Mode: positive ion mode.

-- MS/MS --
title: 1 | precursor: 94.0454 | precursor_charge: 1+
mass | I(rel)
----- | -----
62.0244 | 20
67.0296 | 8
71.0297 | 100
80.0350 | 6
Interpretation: No confident match or formula. Retention time: 1.3 min.

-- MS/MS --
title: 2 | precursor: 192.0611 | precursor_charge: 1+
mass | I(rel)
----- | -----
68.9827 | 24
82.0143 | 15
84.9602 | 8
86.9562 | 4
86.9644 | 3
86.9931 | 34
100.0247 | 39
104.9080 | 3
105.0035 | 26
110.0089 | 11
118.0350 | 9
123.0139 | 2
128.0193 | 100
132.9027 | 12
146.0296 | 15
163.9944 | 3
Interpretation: Unassigned. Retention time: 1.4 min.

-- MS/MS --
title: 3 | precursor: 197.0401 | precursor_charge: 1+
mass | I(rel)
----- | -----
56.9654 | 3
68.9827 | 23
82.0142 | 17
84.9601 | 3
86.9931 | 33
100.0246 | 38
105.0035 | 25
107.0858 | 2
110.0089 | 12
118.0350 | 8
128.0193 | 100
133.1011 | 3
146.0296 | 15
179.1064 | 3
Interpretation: Not annotated. Retention time: 1.4 min.

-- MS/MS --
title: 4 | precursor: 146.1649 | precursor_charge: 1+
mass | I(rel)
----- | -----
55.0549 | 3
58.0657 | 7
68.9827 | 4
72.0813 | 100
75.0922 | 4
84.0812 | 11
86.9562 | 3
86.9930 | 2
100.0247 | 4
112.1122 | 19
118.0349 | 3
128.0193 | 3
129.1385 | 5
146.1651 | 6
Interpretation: Level 2: spermidine | C7H19N3 | [M+H]+ | NCCCCNCCCN. (Organonitrogen compounds). Retention time: 1.5 min.
Peaks:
- 55.0549 C4H7+ (loss of C3H13N3)
- 58.0657 C3H8N+ (loss of C4H12N2)
- 72.0813 C4H10N+ (loss of C3H10N2)
- 75.0922 C3H11N2+ (loss of C4H9N)
- 129.1385 C7H17N2+ (loss of NH3)
- 146.1651 C7H20N3+ precursor

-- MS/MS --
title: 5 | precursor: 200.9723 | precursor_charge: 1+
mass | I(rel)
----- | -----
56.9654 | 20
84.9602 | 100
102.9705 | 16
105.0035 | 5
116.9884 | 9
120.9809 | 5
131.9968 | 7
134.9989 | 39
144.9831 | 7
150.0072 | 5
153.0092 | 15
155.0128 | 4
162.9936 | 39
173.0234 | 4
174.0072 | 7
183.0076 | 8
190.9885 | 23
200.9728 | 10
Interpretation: No confident match or formula. Retention time: 1.4 min.

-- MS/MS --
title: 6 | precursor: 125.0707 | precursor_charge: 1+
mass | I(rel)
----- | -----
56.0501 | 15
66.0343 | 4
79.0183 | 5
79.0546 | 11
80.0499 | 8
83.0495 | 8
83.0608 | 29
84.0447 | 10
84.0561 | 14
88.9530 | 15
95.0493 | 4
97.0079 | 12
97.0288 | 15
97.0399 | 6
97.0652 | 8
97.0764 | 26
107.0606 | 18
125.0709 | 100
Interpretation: Composition C6H9N2O+; not identified further. Retention time: 1.3 min.
Peaks:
- 56.0501 C3H6N+ (loss of C3H3NO)
- 66.0343 C4H4N+ (loss of C2H5NO)
- 79.0183 C5H3O+ (loss of CH6N2)
- 80.0499 C5H6N+ (loss of CH3NO)
- 83.0495 C5H7O+ (loss of CH2N2)
- 83.0608 C4H7N2+ (loss of C2H2O)
- 84.0447 C4H6NO+ (loss of C2H3N)
- 97.0399 C4H5N2O+ (loss of C2H4)
- 97.0764 C5H9N2+ (loss of CO)
- 107.0606 C6H7N2+ (loss of H2O)
- 125.0709 C6H9N2O+ precursor

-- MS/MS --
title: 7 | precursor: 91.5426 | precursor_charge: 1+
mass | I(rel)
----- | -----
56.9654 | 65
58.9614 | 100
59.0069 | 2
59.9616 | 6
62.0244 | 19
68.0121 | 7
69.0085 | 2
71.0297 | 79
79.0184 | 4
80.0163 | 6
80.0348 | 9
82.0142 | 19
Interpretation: Unknown. Retention time: 1.5 min.

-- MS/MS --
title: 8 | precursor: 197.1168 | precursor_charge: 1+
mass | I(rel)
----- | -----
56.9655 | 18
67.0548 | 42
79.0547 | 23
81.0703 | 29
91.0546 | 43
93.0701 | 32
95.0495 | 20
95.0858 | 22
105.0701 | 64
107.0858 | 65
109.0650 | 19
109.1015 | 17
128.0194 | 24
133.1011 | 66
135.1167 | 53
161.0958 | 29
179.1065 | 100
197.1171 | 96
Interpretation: Level 3: C11H16O3 | [M+H]+ | Loliolide or isomer | CC1(C)CC(O)CC2(C)OC(=O)C=C12. Class: Benzofurans. Retention time: 1.2 min.
Peaks:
- 79.0547 C6H7+
- 81.0703 C6H9+
- 91.0546 C7H7+
- 93.0701 C7H9+
- 95.0495 C6H7O+
- 95.0858 C7H11+
- 105.0701 C8H9+ (loss of C3H8O3)
- 107.0858 C8H11+ (loss of C3H6O3)
- 109.0650 C7H9O+ (loss of C4H8O2)
- 109.1015 C8H13+ (loss of C3H4O3)
- 133.1011 C10H13+ (loss of CH2O2 + H2O)
- 135.1167 C10H15+ (loss of CH2O3)
- 161.0958 C11H13O+ (loss of 2 H2O)
- 179.1065 C11H15O2+ (loss of H2O)
- 197.1171 C11H17O3+ precursor

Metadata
Organism: Arabidopsis thaliana
Instrument: Q Exactive
Genotype: wild type (Col)
Extract: methanol-water (1:1)
Time: 1 h after wounding
Treatment: wounding
Setting: ambient light
Material: leaves
Method: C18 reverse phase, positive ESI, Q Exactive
Project: Athaliana WT mutant 0-6h positive mode
Accession: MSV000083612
